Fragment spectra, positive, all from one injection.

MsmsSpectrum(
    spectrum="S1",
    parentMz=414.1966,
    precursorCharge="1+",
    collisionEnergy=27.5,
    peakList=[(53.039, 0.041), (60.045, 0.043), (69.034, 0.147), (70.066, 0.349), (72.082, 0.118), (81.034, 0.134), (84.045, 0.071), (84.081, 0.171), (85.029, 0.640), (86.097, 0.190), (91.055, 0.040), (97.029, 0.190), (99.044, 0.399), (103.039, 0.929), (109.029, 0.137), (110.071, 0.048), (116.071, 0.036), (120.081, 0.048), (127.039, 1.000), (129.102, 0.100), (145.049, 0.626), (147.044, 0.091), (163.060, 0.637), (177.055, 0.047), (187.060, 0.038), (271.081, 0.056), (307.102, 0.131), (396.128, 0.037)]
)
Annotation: The ion is C16H32NO11+. (p = 1.00).
Peak assignments: 53.039 C4H5+ | 69.034 C4H5O+ | 81.034 C5H5O+ | 85.029 C4H5O2+ | 91.055 C7H7+ | 97.029 C5H5O2+ | 99.044 C5H7O2+ | 103.039 C4H7O3+ | 109.029 C6H5O2+ | 127.039 C6H7O3+ | 145.049 C6H9O4+ | 147.044 C9H7O2+ | 163.060 C6H11O5+ | 177.055 C10H9O3+

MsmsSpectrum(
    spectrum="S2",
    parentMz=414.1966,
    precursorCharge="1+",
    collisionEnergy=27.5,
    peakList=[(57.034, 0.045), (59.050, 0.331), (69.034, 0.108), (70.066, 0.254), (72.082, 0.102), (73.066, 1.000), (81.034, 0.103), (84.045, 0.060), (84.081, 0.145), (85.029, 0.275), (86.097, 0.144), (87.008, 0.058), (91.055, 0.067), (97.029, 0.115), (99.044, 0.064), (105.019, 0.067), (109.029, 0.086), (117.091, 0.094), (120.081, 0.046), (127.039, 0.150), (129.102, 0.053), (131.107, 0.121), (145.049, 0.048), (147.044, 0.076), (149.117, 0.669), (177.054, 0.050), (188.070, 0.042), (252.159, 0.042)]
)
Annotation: The ion is C16H32NO11+. (p = 0.99).
Peak assignments: 57.034 C3H5O+ | 59.050 C3H7O+ | 69.034 C4H5O+ | 73.066 C4H9O+ | 81.034 C5H5O+ | 85.029 C4H5O2+ | 87.008 C3H3O3+ | 91.055 C7H7+ | 97.029 C5H5O2+ | 99.044 C5H7O2+ | 105.019 C3H5O4+ | 109.029 C6H5O2+ | 117.091 C6H13O2+ | 127.039 C6H7O3+ | 131.107 C7H15O2+ | 145.049 C6H9O4+ | 147.044 C9H7O2+ | 149.117 C7H17O3+ | 177.054 C10H9O3+ | 188.070 C11H10NO2+ | 252.159 C14H22NO3+

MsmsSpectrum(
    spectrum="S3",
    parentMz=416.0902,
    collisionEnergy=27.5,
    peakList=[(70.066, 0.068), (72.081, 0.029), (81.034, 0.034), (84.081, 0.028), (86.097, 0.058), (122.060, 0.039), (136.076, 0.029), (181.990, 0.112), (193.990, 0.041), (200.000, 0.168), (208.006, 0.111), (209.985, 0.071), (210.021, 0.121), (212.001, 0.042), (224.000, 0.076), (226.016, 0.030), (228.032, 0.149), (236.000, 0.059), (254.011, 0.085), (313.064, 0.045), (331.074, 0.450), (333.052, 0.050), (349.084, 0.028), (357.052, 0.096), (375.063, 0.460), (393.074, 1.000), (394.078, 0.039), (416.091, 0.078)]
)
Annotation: Unassigned.

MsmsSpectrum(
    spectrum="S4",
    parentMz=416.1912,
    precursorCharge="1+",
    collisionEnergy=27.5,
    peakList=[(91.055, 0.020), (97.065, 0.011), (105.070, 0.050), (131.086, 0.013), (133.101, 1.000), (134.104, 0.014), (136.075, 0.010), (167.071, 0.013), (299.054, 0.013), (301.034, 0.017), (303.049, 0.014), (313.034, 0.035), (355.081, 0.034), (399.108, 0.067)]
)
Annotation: C19H30NO9+; most likely C19H26O9 as [M+NH4]+. No structure assigned. (p = 0.97).
Possible structures for C19H26O9 [M+NH4]+ (probability): CC(C)c1ccc(COC2OC(COC(=O)CC(=O)O)C(O)C(O)C2O)cc1 (in silico): 16% | none of these: 84%
Peak assignments: 105.070 C8H9+ | 133.101 C10H13+

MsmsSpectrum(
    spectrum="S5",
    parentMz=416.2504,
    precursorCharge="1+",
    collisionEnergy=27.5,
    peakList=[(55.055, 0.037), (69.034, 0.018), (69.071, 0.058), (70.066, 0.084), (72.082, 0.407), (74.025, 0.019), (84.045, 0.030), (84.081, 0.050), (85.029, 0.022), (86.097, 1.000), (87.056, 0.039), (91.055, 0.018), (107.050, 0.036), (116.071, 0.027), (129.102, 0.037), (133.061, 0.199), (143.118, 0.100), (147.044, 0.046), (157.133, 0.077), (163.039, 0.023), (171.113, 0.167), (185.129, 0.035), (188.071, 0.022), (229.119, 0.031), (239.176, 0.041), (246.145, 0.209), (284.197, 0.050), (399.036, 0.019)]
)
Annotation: C18H34N5O6+; most likely C18H33N5O6 as [M+H]+. No structure assigned. (p = 0.93).
Peak assignments: 69.071 C5H9+ | 70.066 C4H8N+ | 72.082 C4H10N+ | 84.081 C5H10N+ | 86.097 C5H12N+ | 133.061 C4H9N2O3+ | 143.118 C7H15N2O+ | 147.044 C9H7O2+ | 157.133 C8H17N2O+ | 171.113 C8H15N2O2+ | 239.176 C13H23N2O2+ | 246.145 C10H20N3O4+ | 284.197 C14H26N3O3+

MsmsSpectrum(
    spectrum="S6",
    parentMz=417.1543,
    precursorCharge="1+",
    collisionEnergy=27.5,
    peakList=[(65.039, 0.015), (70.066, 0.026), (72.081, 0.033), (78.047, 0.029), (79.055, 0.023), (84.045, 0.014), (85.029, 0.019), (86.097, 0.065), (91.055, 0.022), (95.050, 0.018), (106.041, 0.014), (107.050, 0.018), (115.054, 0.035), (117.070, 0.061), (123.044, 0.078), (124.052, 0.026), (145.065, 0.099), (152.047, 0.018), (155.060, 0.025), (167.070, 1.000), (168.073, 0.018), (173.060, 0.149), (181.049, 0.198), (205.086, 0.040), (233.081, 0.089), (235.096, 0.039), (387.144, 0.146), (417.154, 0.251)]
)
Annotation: The ion is C22H25O8+. (p = 0.99).
Possible structures for C22H26O9 [M+H-H2O]+ (probability): Ciwujiatone, COc1cc(C(=O)C2COC(c3cc(OC)c(O)c(OC)c3)C2CO)cc(OC)c1O: 34% | none of these: 66%
Peak assignments: 117.070 C9H9+ | 123.044 C7H7O2+ | 145.065 C10H9O+ | 167.070 C9H11O3+ | 173.060 C11H9O2+ | 181.049 C9H9O4+ | 205.086 C12H13O3+ | 233.081 C13H13O4+ | 387.144 C21H23O7+ | 417.154 precursor

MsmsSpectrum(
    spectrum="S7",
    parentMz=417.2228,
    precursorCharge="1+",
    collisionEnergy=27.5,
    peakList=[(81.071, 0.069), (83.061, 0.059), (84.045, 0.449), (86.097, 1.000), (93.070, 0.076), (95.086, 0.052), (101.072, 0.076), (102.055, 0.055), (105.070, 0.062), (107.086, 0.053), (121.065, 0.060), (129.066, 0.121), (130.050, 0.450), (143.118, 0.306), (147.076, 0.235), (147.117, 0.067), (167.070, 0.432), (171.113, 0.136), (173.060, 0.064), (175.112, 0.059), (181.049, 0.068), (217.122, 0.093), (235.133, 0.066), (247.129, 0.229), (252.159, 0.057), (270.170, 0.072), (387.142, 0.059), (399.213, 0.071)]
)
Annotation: C19H33N2O8+; most likely C19H32N2O8 as [M+H]+. No structure assigned. (p = 0.92).
Peak assignments: 81.071 C6H9+ | 83.061 C4H7N2+ | 84.045 C4H6NO+ | 86.097 C5H12N+ | 93.070 C7H9+ | 95.086 C7H11+ | 101.072 C4H9N2O+ | 102.055 C4H8NO2+ | 105.070 C8H9+ | 107.086 C8H11+ | 121.065 C8H9O+ | 129.066 C5H9N2O2+ | 130.050 C5H8NO3+ | 143.118 C7H15N2O+ | 147.076 C5H11N2O3+ | 147.117 C11H15+ | 167.070 C9H11O3+ | 171.113 C8H15N2O2+ | 173.060 C11H9O2+ | 175.112 C12H15O+ | 181.049 C9H9O4+ | 217.122 C14H17O2+ | 235.133 C14H19O3+ | 247.129 C10H19N2O5+ | 252.159 C14H22NO3+ | 270.170 C14H24NO4+ | 399.213 C19H31N2O7+

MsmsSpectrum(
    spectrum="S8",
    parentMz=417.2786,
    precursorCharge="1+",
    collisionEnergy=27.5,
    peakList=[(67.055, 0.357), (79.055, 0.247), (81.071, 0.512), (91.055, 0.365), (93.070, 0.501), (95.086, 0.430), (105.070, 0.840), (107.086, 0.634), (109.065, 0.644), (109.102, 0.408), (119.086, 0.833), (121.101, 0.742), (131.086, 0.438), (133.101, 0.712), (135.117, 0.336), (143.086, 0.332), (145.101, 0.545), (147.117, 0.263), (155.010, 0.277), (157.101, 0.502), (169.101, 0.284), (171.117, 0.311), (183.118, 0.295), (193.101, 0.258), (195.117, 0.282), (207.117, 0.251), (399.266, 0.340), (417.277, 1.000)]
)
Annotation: Ion formula probably C29H37O2+. (p = 0.77).
Peak assignments: 67.055 C5H7+ | 79.055 C6H7+ | 81.071 C6H9+ | 91.055 C7H7+ | 93.070 C7H9+ | 95.086 C7H11+ | 105.070 C8H9+ | 107.086 C8H11+ | 109.065 C7H9O+ | 109.102 C8H13+ | 119.086 C9H11+ | 121.101 C9H13+ | 131.086 C10H11+ | 133.101 C10H13+ | 135.117 C10H15+ | 143.086 C11H11+ | 145.101 C11H13+ | 147.117 C11H15+ | 157.101 C12H13+ | 169.101 C13H13+ | 171.117 C13H15+ | 183.118 C14H15+ | 193.101 C15H13+ | 195.117 C15H15+ | 207.117 C16H15+ | 417.277 precursor

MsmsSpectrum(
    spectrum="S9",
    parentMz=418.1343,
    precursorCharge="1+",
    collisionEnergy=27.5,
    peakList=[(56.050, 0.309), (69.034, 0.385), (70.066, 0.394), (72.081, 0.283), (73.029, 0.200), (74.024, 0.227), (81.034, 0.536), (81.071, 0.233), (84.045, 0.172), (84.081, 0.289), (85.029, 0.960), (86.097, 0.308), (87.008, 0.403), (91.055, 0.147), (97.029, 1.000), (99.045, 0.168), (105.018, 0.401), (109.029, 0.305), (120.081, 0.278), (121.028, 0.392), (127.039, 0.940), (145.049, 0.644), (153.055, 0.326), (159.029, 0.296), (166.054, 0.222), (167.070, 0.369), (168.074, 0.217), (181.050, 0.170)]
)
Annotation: The ion is C17H24NO11+. (p = 1.00).
Peak assignments: 69.034 C4H5O+ | 73.029 C3H5O2+ | 81.034 C5H5O+ | 81.071 C6H9+ | 85.029 C4H5O2+ | 87.008 C3H3O3+ | 91.055 C7H7+ | 97.029 C5H5O2+ | 99.045 C5H7O2+ | 105.018 C3H5O4+ | 109.029 C6H5O2+ | 121.028 C7H5O2+ | 127.039 C6H7O3+ | 145.049 C6H9O4+ | 153.055 C8H9O3+ | 159.029 C6H7O5+ | 167.070 C9H11O3+ | 181.050 C9H9O4+

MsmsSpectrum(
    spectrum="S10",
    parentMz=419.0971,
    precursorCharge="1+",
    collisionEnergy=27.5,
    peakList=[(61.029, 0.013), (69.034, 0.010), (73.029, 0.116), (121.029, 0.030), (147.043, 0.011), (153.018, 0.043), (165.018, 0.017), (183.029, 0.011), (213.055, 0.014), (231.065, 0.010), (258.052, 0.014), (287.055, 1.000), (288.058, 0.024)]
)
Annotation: Level 2: Kaempferol-3-O-arabinoside | C20H18O10 | [M+H]+ | O=c1c(OC2OCC(O)C(O)C2O)c(-c2ccc(O)cc2)oc2cc(O)cc(O)c12 Regioisomers cannot be ruled out by MS2. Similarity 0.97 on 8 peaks.
Peak assignments: 73.029 C3H5O2+ | 121.029 C7H5O2+ | 153.018 C7H5O4+ | 165.018 C8H5O4+ | 213.055 C13H9O3+ | 287.055 C15H11O6+

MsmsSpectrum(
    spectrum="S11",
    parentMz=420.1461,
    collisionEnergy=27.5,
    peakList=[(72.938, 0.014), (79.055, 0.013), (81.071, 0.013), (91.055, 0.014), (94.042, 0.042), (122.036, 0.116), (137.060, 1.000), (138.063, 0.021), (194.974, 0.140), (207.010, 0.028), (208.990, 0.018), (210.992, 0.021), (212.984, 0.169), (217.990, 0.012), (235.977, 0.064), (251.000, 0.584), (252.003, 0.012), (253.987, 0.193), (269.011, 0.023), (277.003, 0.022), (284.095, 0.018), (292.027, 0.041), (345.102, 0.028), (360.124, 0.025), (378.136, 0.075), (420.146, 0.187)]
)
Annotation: No annotation.

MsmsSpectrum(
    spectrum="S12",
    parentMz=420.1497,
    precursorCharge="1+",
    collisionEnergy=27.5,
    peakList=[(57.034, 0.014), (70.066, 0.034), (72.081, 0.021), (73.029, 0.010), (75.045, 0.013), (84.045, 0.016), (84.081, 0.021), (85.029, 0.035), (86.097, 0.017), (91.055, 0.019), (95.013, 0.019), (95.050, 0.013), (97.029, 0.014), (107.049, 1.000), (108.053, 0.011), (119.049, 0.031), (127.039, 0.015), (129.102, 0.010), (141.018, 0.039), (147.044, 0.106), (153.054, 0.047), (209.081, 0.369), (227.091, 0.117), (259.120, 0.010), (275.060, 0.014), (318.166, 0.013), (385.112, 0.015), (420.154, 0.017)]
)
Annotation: C17H26NO11+; most likely C17H22O11 as [M+NH4]+. No structure assigned. (p = 0.97).
Peak assignments: 107.049 C7H7O+ | 147.044 C9H7O2+ | 153.054 C8H9O3+ | 209.081 C11H13O4+ | 227.091 C11H15O5+ | 420.154 precursor

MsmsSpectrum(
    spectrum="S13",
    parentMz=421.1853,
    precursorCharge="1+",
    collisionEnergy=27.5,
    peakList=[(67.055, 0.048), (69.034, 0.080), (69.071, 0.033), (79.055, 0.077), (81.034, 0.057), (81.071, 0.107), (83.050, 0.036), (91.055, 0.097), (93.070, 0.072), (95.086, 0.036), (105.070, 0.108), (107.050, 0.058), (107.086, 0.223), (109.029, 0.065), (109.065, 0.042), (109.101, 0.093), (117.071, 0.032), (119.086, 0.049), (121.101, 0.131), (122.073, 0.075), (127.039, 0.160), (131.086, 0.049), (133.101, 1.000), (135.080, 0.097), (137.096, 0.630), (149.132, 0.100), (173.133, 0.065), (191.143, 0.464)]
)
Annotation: The ion is C22H29O8+. (p = 0.93).
Peak assignments: 67.055 C5H7+ | 69.034 C4H5O+ | 79.055 C6H7+ | 81.034 C5H5O+ | 81.071 C6H9+ | 91.055 C7H7+ | 93.070 C7H9+ | 105.070 C8H9+ | 107.050 C7H7O+ | 107.086 C8H11+ | 109.029 C6H5O2+ | 109.065 C7H9O+ | 109.101 C8H13+ | 119.086 C9H11+ | 121.101 C9H13+ | 127.039 C6H7O3+ | 131.086 C10H11+ | 133.101 C10H13+ | 135.080 C9H11O+ | 137.096 C9H13O+ | 149.132 C11H17+ | 173.133 C13H17+ | 191.143 C13H19O+

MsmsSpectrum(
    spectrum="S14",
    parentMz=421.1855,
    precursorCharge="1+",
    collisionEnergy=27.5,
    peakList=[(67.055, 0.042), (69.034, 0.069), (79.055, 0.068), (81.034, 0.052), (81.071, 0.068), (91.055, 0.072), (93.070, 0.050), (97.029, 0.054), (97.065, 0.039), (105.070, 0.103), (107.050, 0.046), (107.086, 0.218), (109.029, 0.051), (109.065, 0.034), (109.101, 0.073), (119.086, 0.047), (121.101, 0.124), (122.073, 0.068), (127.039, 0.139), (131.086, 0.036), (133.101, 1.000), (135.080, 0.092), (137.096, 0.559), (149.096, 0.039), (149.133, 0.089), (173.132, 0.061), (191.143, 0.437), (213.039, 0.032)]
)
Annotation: The ion is C22H29O8+. (p = 0.93).
Peak assignments: 67.055 C5H7+ | 69.034 C4H5O+ | 79.055 C6H7+ | 81.034 C5H5O+ | 81.071 C6H9+ | 91.055 C7H7+ | 93.070 C7H9+ | 97.029 C5H5O2+ | 105.070 C8H9+ | 107.050 C7H7O+ | 107.086 C8H11+ | 109.029 C6H5O2+ | 109.101 C8H13+ | 119.086 C9H11+ | 121.101 C9H13+ | 127.039 C6H7O3+ | 133.101 C10H13+ | 135.080 C9H11O+ | 137.096 C9H13O+ | 149.133 C11H17+ | 173.132 C13H17+ | 191.143 C13H19O+

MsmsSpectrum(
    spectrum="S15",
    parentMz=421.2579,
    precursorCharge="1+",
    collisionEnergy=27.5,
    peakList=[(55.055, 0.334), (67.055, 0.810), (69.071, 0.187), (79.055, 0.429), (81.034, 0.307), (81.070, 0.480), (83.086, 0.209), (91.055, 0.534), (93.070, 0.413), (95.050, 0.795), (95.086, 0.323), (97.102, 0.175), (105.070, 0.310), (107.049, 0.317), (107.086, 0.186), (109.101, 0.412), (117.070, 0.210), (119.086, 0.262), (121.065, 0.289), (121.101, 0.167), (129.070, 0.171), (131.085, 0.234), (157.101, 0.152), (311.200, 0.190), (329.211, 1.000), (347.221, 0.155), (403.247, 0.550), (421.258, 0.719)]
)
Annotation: The ion is C24H37O6+. (p = 0.99).
Peak assignments: 55.055 C4H7+ | 67.055 C5H7+ | 69.071 C5H9+ | 79.055 C6H7+ | 81.034 C5H5O+ | 81.070 C6H9+ | 83.086 C6H11+ | 91.055 C7H7+ | 93.070 C7H9+ | 95.050 C6H7O+ | 95.086 C7H11+ | 97.102 C7H13+ | 105.070 C8H9+ | 107.049 C7H7O+ | 107.086 C8H11+ | 109.101 C8H13+ | 117.070 C9H9+ | 119.086 C9H11+ | 121.065 C8H9O+ | 121.101 C9H13+ | 129.070 C10H9+ | 131.085 C10H11+ | 157.101 C12H13+ | 311.200 C21H27O2+ | 329.211 C21H29O3+ | 347.221 C21H31O4+ | 403.247 C24H35O5+ | 421.258 precursor

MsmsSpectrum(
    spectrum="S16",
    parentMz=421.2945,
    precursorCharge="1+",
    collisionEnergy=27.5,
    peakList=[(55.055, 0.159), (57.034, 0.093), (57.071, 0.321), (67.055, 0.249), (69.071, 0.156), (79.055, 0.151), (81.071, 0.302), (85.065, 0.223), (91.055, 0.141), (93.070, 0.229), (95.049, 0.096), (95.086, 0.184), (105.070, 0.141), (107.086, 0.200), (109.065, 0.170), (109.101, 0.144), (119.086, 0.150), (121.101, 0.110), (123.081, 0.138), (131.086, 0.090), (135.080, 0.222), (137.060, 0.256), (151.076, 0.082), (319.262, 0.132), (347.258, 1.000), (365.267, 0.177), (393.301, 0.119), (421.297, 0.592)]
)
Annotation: The ion is C25H41O5+. (p = 0.98).
Peak assignments: 55.055 C4H7+ | 57.034 C3H5O+ | 57.071 C4H9+ | 67.055 C5H7+ | 69.071 C5H9+ | 79.055 C6H7+ | 81.071 C6H9+ | 85.065 C5H9O+ | 91.055 C7H7+ | 93.070 C7H9+ | 95.049 C6H7O+ | 95.086 C7H11+ | 105.070 C8H9+ | 107.086 C8H11+ | 109.065 C7H9O+ | 109.101 C8H13+ | 119.086 C9H11+ | 121.101 C9H13+ | 123.081 C8H11O+ | 131.086 C10H11+ | 135.080 C9H11O+ | 137.060 C8H9O2+ | 151.076 C9H11O2+ | 347.258 C22H35O3+ | 393.301 C24H41O4+ | 421.297 precursor

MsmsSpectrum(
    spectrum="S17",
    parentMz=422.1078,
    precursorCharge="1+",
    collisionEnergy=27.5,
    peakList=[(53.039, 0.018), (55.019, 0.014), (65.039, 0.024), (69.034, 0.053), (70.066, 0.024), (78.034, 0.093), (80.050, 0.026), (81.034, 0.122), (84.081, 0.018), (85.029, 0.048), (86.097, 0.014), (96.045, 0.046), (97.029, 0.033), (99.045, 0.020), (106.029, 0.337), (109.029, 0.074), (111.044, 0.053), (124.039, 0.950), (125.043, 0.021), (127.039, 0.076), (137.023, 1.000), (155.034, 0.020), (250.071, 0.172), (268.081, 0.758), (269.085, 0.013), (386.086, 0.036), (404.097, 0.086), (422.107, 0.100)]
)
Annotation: C19H20NO10+; most likely C19H19NO10 as [M+H]+. No structure assigned. (p = 0.98).
Peak assignments: 69.034 C4H5O+ | 78.034 C5H4N+ | 81.034 C5H5O+ | 85.029 C4H5O2+ | 96.045 C5H6NO+ | 106.029 C6H4NO+ | 109.029 C6H5O2+ | 111.044 C6H7O2+ | 124.039 C6H6NO2+ | 127.039 C6H7O3+ | 137.023 C7H5O3+ | 250.071 C12H12NO5+ | 268.081 C12H14NO6+ | 422.107 precursor

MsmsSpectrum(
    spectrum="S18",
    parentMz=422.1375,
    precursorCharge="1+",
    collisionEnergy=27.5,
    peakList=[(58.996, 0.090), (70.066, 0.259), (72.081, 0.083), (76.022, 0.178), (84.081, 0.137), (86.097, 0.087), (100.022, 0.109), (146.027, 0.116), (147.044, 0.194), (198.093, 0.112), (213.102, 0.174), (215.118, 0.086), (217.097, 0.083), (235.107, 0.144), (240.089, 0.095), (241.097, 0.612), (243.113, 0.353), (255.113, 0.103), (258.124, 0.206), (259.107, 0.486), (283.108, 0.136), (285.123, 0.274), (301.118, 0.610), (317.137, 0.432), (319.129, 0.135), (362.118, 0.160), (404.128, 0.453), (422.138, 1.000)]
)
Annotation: The ion is C19H24N3O6S+. (p = 0.93).
Peak assignments: 58.996 C2H3S+ | 70.066 C4H8N+ | 72.081 C4H10N+ | 76.022 C2H6NS+ | 84.081 C5H10N+ | 86.097 C5H12N+ | 100.022 C4H6NS+ | 146.027 C5H8NO2S+ | 147.044 C9H7O2+ | 213.102 C13H13N2O+ | 215.118 C13H15N2O+ | 217.097 C12H13N2O2+ | 235.107 C12H15N2O3+ | 240.089 C14H12N2O2+• | 241.097 C14H13N2O2+ | 243.113 C14H15N2O2+ | 255.113 C15H15N2O2+ | 258.124 C14H16N3O2+ | 259.107 C14H15N2O3+ | 283.108 C16H15N2O3+ | 285.123 C16H17N2O3+ | 301.118 C16H17N2O4+ | 317.137 C16H19N3O4+• | 319.129 C16H19N2O5+ | 362.118 C17H20N3O4S+ | 404.128 C19H22N3O5S+ | 422.138 precursor

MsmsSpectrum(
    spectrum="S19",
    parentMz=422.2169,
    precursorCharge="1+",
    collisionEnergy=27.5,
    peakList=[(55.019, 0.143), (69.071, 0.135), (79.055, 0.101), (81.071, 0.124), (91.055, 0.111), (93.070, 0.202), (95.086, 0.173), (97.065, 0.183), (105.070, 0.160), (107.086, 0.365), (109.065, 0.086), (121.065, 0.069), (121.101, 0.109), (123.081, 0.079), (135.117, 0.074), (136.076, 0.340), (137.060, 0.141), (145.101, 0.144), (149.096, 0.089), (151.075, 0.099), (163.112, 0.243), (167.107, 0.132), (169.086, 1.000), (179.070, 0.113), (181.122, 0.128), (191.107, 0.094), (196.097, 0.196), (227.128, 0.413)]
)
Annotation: C22H32NO7+; most likely C22H31NO7 as [M+H]+. No structure assigned. (p = 0.89).
Peak assignments: 55.019 C3H3O+ | 69.071 C5H9+ | 79.055 C6H7+ | 81.071 C6H9+ | 91.055 C7H7+ | 93.070 C7H9+ | 95.086 C7H11+ | 97.065 C6H9O+ | 105.070 C8H9+ | 107.086 C8H11+ | 109.065 C7H9O+ | 121.065 C8H9O+ | 121.101 C9H13+ | 123.081 C8H11O+ | 135.117 C10H15+ | 136.076 C8H10NO+ | 137.060 C8H9O2+ | 145.101 C11H13+ | 149.096 C10H13O+ | 151.075 C9H11O2+ | 163.112 C11H15O+ | 167.107 C10H15O2+ | 169.086 C9H13O3+ | 179.070 C10H11O3+ | 181.122 C11H17O2+ | 191.107 C12H15O2+ | 196.097 C10H14NO3+ | 227.128 C12H19O4+

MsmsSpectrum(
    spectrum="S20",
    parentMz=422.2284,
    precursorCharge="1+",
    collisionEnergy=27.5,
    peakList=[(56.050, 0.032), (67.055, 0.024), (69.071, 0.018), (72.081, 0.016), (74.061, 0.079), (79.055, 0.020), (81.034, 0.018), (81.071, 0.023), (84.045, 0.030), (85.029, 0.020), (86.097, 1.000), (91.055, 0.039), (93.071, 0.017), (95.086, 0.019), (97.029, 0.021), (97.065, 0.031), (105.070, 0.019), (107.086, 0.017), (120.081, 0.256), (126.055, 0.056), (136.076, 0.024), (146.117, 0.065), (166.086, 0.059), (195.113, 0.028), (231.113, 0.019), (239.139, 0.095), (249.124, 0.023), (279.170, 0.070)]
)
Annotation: C21H32N3O6+; most likely C21H31N3O6 as [M+H]+. No structure assigned. (p = 0.96).
Possible structures for C21H31N3O6 [M+H]+ (probability): CC(=O)NC(C(=O)NC(CC(C)C)C(=O)NC(Cc1ccccc1)C(=O)O)C(C)O (in silico): 21% | none of these: 79%
Peak assignments: 74.061 C3H8NO+ | 86.097 C5H12N+ | 120.081 C8H10N+ | 126.055 C6H8NO2+ | 146.117 C7H16NO2+ | 166.086 C9H12NO2+ | 239.139 C12H19N2O3+ | 279.170 C15H23N2O3+

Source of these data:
Source given for the study: Vachellia farnesiana
Mass spectrometer: Q Exactive
Dataset: Reference metabolome of Vachellia farnesiana, several tissues, redundant spectra removed
